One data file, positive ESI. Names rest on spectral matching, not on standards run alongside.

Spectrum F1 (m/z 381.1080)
# S, >33%
133.030 [C8H5O2+]
# M, 8-33%
105.034 [C7H5O+] / 134.034 / 252.068 [C15H10NO3+]
# W, <8%
160.043 / 167.078 / 185.062 / 224.073 [C14H10NO2+] / 253.063 / 321.985
Call: Level 3: C20H16N2O6 | [M+H]+ | O1COc2cc(NC(=O)C3CCC(=O)N3C3OC(=O)c4ccccc43)ccc21 or isomer. Belongs to Organic acids and derivatives > Carboxylic acids and derivatives. Retention 240 s.

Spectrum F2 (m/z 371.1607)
# S, >33%
127.087 [C6H11N2O+] / 187.076 [C12H11O2+] / 215.071 [C13H11O3+] / 326.141 [C19H20NO4+ (loss of CH3NO)]
# M, 8-33%
125.082 / 159.082 [C11H11O+] / 185.062 [C12H9O2+] / 243.066 [C14H11O4+] / 256.095 [C15H14NO3+] / 298.145 [C18H20NO3+ (loss of C2H3NO2)]
Call: Level 3: C20H22N2O5 | [M+H]+ | NC(=O)C1CCN(C(=O)COc2ccc3c4c(c(=O)oc3c2)CCC4)CC1 or isomer. Compound class: Phenylpropanoids and polyketides / Coumarins and derivatives. Retention 242 s.

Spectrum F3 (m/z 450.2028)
# S, >33%
287.081 [C18H11N2O2+] / 302.107 / 303.112 / 318.099 / 333.122 [C20H17N2O3+]
# M, 8-33%
259.090 [C17H11N2O+] / 334.129 / 351.138 / 360.134 [C21H18N3O3+ (loss of C4H10O2)] / 379.136
Call: C25H28N3O5+; most likely C25H27N3O5 as [M+H]+. No structure assigned. Likely class: Harmala alkaloids. Estimated probability 0.99. Retention 320 s.
Possible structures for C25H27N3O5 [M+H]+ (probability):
- COc1cc(-c2nc(C(=O)NC(C)(C)CO)cc3c2[nH]c2ccccc23)cc(OC)c1OC (in silico) (0.05)
- COCCCNC(=O)c1cc2c([nH]c3ccccc32)c(-c2cc(OC)c(OC)c(OC)c2)n1 (in silico) (0.05)
- COc1cc(-c2nc(C(=O)NCCCCO)cc3c2[nH]c2ccccc23)cc(OC)c1OC (in silico) (0.04)
- none of these (0.86)

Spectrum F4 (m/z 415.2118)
# S, >33%
119.085 [C9H11+]
# M, 8-33%
99.040 / 107.086 [C8H11+] / 120.083 / 121.138 / 133.058 / 135.085 / 142.077 / 184.067 / 315.812
Call: The ion is C24H31O6+. Estimated probability 0.90. Retention 324 s.

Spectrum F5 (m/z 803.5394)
# S, >33%
413.267
# M, 8-33%
171.007 / 301.139 [C16H22NaO4+] / 414.270
# W, <8%
226.956 / 302.137 / 385.169 [C22H25O6+] / 413.325 / 415.251 / 415.281
Call: The ion is C48H76NaO8+. Likely class: Steroids and steroid derivatives. Estimated probability 0.90. Retention 487 s.

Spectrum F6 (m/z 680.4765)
# S, >33%
383.140 [C22H24O4P+] / 439.205 [C26H32O4P+] / 440.211 / 495.268 [C30H40O4P+] / 496.269 / 551.327 [C34H48O4P+] / 607.393 [C38H56O4P+ (loss of C4H11N)]
# M, 8-33%
327.083 / 553.330 / 608.391 [C37H55NO4P+ (loss of C5H12)]
Call: The ion is C42H67NO4P+. Likely class: Organic phosphoric acids and derivatives. Estimated probability 0.94. Retention 504 s.

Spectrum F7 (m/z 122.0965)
# S, >33%
106.067 [C7H8N+ (loss of CH4)] / 107.073
# M, 8-33%
108.076 / 120.076 / 122.095 [C8H12N+ precursor]
# W, <8%
101.093
Call: C8H12N+; most likely C8H11N as [M+H]+. No structure assigned. Estimated probability 0.97. Retention 536 s.
Possible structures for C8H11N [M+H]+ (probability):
- 2,4,6-Trimethylpyridine, Cc1cc(C)nc(C)c1 (0.14)
- N,N-Dimethylaniline, CN(C)c1ccccc1 (0.06)
- none of these (0.80)

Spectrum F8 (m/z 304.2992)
# S, >33%
212.236 [C14H30N+ (loss of C7H8)]
# M, 8-33%
114.061 / 212.193 / 213.249 / 214.247 / 290.190 / 302.191 / 304.298 [C21H38N+ precursor]
# W, <8%
173.107
Call: The ion is C21H38N+. Likely class: Benzene and substituted derivatives. Estimated probability 0.96. Retention 544 s.

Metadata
MS platform: maXis
Method: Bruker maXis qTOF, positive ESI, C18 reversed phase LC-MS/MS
Material: natural product library compound MLS001049035
Run type: standard
Project: NIH Natural Products Library
